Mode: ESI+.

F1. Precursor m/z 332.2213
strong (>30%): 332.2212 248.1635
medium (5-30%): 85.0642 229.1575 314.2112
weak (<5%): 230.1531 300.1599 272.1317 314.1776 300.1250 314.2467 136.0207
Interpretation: Ion formula C20H30NO3+; adduct and structure open. Estimated probability 1.00. tR 7.6 min.
Assigned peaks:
- 85.0642 = C5H9O+
- 229.1575 = C16H21O+
- 230.1531 = C15H20NO+
- 248.1635 = C15H22NO2+ (loss of C5H8O)
- 314.2112 = C20H28NO2+ (loss of H2O)
- 332.2212 = precursor

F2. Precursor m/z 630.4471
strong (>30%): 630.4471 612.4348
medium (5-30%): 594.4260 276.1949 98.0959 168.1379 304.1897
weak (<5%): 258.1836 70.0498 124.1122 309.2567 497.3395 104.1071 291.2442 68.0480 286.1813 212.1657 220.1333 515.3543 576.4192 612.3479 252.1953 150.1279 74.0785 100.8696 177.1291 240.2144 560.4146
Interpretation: Ion formula C36H60N3O6+; adduct and structure open. Estimated probability 0.93. tR 7.6 min.
Assigned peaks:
- 98.0959 = C6H12N+
- 104.1071 = C5H14NO+
- 124.1122 = C8H14N+
- 168.1379 = C10H18NO+
- 258.1836 = C17H24NO+
- 276.1949 = C17H26NO2+
- 304.1897 = C18H26NO3+
- 309.2567 = C23H33+
- 497.3395 = C35H45O2+
- 594.4260 = C36H56N3O4+ (loss of 2 H2O)
- 612.4348 = C36H58N3O5+ (loss of H2O)
- 630.4471 = precursor

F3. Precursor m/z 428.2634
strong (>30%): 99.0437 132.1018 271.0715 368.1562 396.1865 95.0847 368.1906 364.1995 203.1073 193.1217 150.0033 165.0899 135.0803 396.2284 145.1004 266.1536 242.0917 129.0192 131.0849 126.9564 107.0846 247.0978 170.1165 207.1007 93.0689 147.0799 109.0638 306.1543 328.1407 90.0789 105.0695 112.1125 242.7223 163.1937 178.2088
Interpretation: Ion formula C22H38NO7+; adduct and structure open. Estimated probability 0.91. tR 7.7 min.
Assigned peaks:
- 93.0689 = C7H9+
- 95.0847 = C7H11+
- 99.0437 = C5H7O2+
- 105.0695 = C8H9+
- 107.0846 = C8H11+
- 109.0638 = C7H9O+
- 131.0849 = C10H11+
- 135.0803 = C9H11O+
- 145.1004 = C11H13+
- 147.0799 = C10H11O+
- 150.0033 = C3H4NO6+
- 165.0899 = C10H13O2+
- 170.1165 = C9H16NO2+
- 193.1217 = C12H17O2+
- 207.1007 = C12H15O3+
- 306.1543 = C13H24NO7+

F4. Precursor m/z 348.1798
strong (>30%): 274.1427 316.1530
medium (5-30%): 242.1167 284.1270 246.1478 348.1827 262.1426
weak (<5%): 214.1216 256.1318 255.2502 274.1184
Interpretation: Ion formula C19H26NO5+; adduct and structure open. Estimated probability 1.00. tR 7.8 min.
Assigned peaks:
- 214.1216 = C14H16NO+
- 242.1167 = C15H16NO2+
- 246.1478 = C15H20NO2+
- 262.1426 = C15H20NO3+ (loss of C4H6O2)
- 274.1427 = C16H20NO3+ (loss of C3H6O2)
- 284.1270 = C17H18NO3+ (loss of C2H8O2)
- 316.1530 = C18H22NO4+ (loss of CH4O)
- 348.1827 = precursor

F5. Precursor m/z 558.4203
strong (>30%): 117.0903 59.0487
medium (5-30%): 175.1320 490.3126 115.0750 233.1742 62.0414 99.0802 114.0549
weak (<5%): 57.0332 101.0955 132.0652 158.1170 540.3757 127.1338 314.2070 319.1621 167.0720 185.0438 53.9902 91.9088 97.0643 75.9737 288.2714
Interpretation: Best structure, with high confidence: PPG (9), CC(O)COC(C)COC(C)COC(C)COC(C)COC(C)COC(C)COC(C)COC(C)CO (C27H56O10, [M+NH4]+). Estimated probability 0.90. tR 7.9 min.
Possible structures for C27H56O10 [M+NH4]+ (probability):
- PPG (9), CC(O)COC(C)COC(C)COC(C)COC(C)COC(C)COC(C)COC(C)COC(C)CO, p=90%
- not listed, p=10%
Assigned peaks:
- 57.0332 = C3H5O+
- 59.0487 = C3H7O+
- 99.0802 = C6H11O+
- 101.0955 = C6H13O+
- 115.0750 = C6H11O2+
- 117.0903 = C6H13O2+
- 175.1320 = C9H19O3+
- 233.1742 = C12H25O4+

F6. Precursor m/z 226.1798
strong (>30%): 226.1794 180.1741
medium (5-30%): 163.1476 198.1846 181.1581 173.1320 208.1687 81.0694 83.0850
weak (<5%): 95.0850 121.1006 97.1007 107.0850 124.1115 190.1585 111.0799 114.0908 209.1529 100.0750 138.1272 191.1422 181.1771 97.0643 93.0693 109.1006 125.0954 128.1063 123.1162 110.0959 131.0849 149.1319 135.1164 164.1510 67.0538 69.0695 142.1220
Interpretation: Ion formula C13H24NO2+; adduct and structure open. Estimated probability 1.00. tR 8.1 min.
Assigned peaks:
- 81.0694 = C6H9+
- 83.0850 = C6H11+
- 93.0693 = C7H9+
- 95.0850 = C7H11+
- 97.0643 = C6H9O+
- 97.1007 = C7H13+
- 100.0750 = C5H10NO+
- 107.0850 = C8H11+
- 111.0799 = C7H11O+
- 114.0908 = C6H12NO+
- 121.1006 = C9H13+
- 124.1115 = C8H14N+
- 138.1272 = C9H16N+ (loss of C4H8O2)
- 163.1476 = C12H19+ (loss of CH5NO2)
- 173.1320 = C13H17+ (loss of 2 H2O + NH3)
- 180.1741 = C12H22N+ (loss of CH2O2)
- 181.1581 = C12H21O+ (loss of CH3NO)
- 190.1585 = C13H20N+ (loss of 2 H2O)
- 191.1422 = C13H19O+ (loss of H2O + NH3)
- 198.1846 = C12H24NO+ (loss of CO)
- 208.1687 = C13H22NO+ (loss of H2O)
- 209.1529 = C13H21O2+ (loss of NH3)
- 226.1794 = precursor

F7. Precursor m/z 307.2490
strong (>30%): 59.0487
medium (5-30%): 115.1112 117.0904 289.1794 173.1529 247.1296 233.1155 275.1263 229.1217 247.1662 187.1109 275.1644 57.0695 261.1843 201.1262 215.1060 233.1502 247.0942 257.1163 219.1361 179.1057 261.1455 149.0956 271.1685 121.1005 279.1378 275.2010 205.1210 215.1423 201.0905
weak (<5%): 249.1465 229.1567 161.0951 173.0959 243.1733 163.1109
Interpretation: C16H35O5+; most likely C16H34O5 as [M+H]+. No structure assigned. Estimated probability 0.96. tR 8.3 min.
Possible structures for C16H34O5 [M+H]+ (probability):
- 3-[3-[3-(3-butoxypropoxy)propoxy]propoxy]propan-1-ol, CCCCOCCCOCCCOCCCOCCCO, p=22%
- CCCCOCC(C)OCC(C)OCC(C)OCC(C)O, p=13%
- not listed, p=65%
Assigned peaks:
- 57.0695 = C4H9+
- 59.0487 = C3H7O+
- 115.1112 = C7H15O+
- 117.0904 = C6H13O2+
- 121.1005 = C9H13+
- 149.0956 = C10H13O+
- 163.1109 = C11H15O+
- 173.1529 = C10H21O2+

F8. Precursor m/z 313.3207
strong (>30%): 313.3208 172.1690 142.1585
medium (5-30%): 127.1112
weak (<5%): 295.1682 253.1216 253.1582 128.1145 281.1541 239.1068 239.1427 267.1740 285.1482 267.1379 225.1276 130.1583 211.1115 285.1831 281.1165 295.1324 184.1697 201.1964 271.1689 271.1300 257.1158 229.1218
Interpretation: C19H41N2O+; most likely C19H40N2O as [M+H]+. No structure assigned. Estimated probability 0.95. tR 8.3 min.
Assigned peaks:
- 127.1112 = C8H15O+
- 142.1585 = C9H20N+
- 172.1690 = C10H22NO+
- 313.3208 = precursor

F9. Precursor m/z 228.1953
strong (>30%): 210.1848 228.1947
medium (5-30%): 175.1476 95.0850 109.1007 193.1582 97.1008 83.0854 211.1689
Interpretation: C13H26NO2+; most likely C13H25NO2 as [M+H]+. No structure assigned. Estimated probability 0.87. tR 8.3 min.
Possible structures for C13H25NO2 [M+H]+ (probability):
- 13-aminotridec-8-enoic acid, NCCCCC=CCCCCCCC(=O)O, p=41%
- not listed, p=59%
Assigned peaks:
- 83.0854 = C6H11+
- 95.0850 = C7H11+
- 97.1008 = C7H13+
- 109.1007 = C8H13+
- 175.1476 = C13H19+ (loss of 2 H2O + NH3)
- 193.1582 = C13H21O+ (loss of H2O + NH3)
- 210.1848 = C13H24NO+ (loss of H2O)
- 211.1689 = C13H23O2+ (loss of NH3)
- 228.1947 = precursor

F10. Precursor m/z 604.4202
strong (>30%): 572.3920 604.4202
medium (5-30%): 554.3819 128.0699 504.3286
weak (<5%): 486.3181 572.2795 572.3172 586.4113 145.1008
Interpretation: Ion formula C35H58NO7+; adduct and structure open. Estimated probability 0.97. tR 8.4 min.
Assigned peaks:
- 128.0699 = C6H10NO2+
- 504.3286 = C29H46NO6+
- 554.3819 = C34H52NO5+ (loss of CH6O2)
- 572.3920 = C34H54NO6+ (loss of CH4O)
- 604.4202 = precursor

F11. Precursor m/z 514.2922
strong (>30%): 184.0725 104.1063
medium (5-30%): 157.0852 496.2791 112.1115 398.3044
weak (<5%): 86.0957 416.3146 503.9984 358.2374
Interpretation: Lipid: LPC 18:5 (C26H44NO7P, [M+H]+). tR 8.4 min.
Assigned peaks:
- 104.1063 = C5H14NO+
- 112.1115 = C7H14N+
- 157.0852 = C8H13O3+
- 184.0725 = C5H15NO4P+
- 496.2791 = C26H43NO6P+ (loss of H2O)

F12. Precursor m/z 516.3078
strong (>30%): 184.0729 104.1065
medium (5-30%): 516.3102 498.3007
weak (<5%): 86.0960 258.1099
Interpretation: Level 3: LPC 18:4 | C26H46NO7P | [M+H]+. tR 8.6 min.
Assigned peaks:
- 86.0960 = C5H12N+
- 104.1065 = C5H14NO+
- 184.0729 = C5H15NO4P+
- 516.3102 = precursor

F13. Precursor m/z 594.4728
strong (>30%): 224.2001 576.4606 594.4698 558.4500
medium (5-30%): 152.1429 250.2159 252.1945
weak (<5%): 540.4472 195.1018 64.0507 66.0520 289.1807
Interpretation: Ion formula C35H64NO6+; adduct and structure open. Estimated probability 0.99. tR 8.6 min.
Assigned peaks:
- 152.1429 = C10H18N+
- 224.2001 = C14H26NO+
- 250.2159 = C16H28NO+
- 252.1945 = C15H26NO2+
- 558.4500 = C35H60NO4+ (loss of 2 H2O)
- 576.4606 = C35H62NO5+ (loss of H2O)
- 594.4698 = precursor

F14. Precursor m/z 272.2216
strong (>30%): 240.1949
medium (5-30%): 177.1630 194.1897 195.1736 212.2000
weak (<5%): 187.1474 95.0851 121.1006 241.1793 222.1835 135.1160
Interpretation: C15H30NO3+; most likely C15H29NO3 as [M+H]+. No structure assigned. Estimated probability 0.87. tR 8.6 min.
Assigned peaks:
- 95.0851 = C7H11+
- 177.1630 = C13H21+ (loss of C2H9NO3)
- 187.1474 = C14H19+ (loss of CH11NO3)
- 194.1897 = C13H24N+ (loss of C2H6O3)
- 195.1736 = C13H23O+ (loss of C2H7NO2)
- 212.2000 = C13H26NO+ (loss of C2H4O2)
- 240.1949 = C14H26NO2+ (loss of CH4O)

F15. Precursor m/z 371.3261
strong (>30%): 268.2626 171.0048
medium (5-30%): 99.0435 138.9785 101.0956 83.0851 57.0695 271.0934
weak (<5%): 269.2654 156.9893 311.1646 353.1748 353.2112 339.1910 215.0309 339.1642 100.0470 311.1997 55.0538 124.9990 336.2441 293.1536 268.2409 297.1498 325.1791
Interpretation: Ion formula C21H43N2O3+; adduct and structure open. Estimated probability 0.99. tR 8.6 min.
Assigned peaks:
- 57.0695 = C4H9+
- 83.0851 = C6H11+
- 99.0435 = C5H7O2+
- 101.0956 = C6H13O+
- 268.2626 = C17H34NO+

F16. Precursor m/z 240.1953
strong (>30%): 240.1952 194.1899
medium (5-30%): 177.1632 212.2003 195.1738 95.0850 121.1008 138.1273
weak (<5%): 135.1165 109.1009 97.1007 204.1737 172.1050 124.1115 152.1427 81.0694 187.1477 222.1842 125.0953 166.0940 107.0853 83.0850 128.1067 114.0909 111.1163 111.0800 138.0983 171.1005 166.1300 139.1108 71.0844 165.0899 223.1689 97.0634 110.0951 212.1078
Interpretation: Ion formula C14H26NO2+; adduct and structure open. Estimated probability 1.00. Possibly an in-source product of F14. tR 8.6 min.
Assigned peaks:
- 81.0694 = C6H9+
- 83.0850 = C6H11+
- 95.0850 = C7H11+
- 97.1007 = C7H13+
- 107.0853 = C8H11+
- 109.1009 = C8H13+
- 111.0800 = C7H11O+
- 111.1163 = C8H15+
- 114.0909 = C6H12NO+
- 121.1008 = C9H13+
- 124.1115 = C8H14N+
- 125.0953 = C8H13O+
- 128.1067 = C7H14NO+
- 135.1165 = C10H15+
- 138.1273 = C9H16N+
- 152.1427 = C10H18N+ (loss of C4H8O2)
- 177.1632 = C13H21+ (loss of CH5NO2)
- 187.1477 = C14H19+ (loss of 2 H2O + NH3)
- 194.1899 = C13H24N+ (loss of CH2O2)
- 195.1738 = C13H23O+ (loss of CH3NO)
- 204.1737 = C14H22N+ (loss of 2 H2O)
- 212.2003 = C13H26NO+ (loss of CO)
- 222.1842 = C14H24NO+ (loss of H2O)
- 240.1952 = precursor

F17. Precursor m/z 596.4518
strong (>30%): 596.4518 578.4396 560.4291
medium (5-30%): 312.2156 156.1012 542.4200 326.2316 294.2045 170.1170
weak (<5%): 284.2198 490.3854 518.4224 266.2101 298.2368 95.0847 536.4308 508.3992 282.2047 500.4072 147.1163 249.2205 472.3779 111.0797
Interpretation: Ion formula C34H62NO7+; adduct and structure open. Estimated probability 0.91. tR 8.7 min.
Assigned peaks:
- 156.1012 = C8H14NO2+
- 170.1170 = C9H16NO2+
- 284.2198 = C16H30NO3+
- 294.2045 = C17H28NO3+
- 312.2156 = C17H30NO4+
- 326.2316 = C18H32NO4+
- 490.3854 = C30H52NO4+
- 542.4200 = C34H56NO4+ (loss of 3 H2O)
- 560.4291 = C34H58NO5+ (loss of 2 H2O)
- 578.4396 = C34H60NO6+ (loss of H2O)
- 596.4518 = precursor

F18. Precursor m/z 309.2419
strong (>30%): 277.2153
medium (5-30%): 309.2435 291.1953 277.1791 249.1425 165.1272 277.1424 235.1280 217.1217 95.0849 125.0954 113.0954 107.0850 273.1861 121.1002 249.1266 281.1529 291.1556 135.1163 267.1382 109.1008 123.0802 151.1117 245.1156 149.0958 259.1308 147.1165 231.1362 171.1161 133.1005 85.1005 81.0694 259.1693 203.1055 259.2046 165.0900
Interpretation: Ion formula C19H33O3+; adduct and structure open. Estimated probability 0.91. tR 8.7 min.
Assigned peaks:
- 81.0694 = C6H9+
- 85.1005 = C6H13+
- 95.0849 = C7H11+
- 107.0850 = C8H11+
- 109.1008 = C8H13+
- 113.0954 = C7H13O+
- 121.1002 = C9H13+
- 123.0802 = C8H11O+
- 125.0954 = C8H13O+
- 133.1005 = C10H13+
- 135.1163 = C10H15+
- 147.1165 = C11H15+
- 149.0958 = C10H13O+
- 151.1117 = C10H15O+
- 165.0900 = C10H13O2+
- 165.1272 = C11H17O+
- 259.2046 = C18H27O+ (loss of CH6O2)
- 277.2153 = C18H29O2+ (loss of CH4O)
- 309.2435 = precursor

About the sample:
Acquired on: LTQ Orbitrap Elite
Method: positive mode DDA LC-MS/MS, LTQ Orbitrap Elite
Run type: standard
Study: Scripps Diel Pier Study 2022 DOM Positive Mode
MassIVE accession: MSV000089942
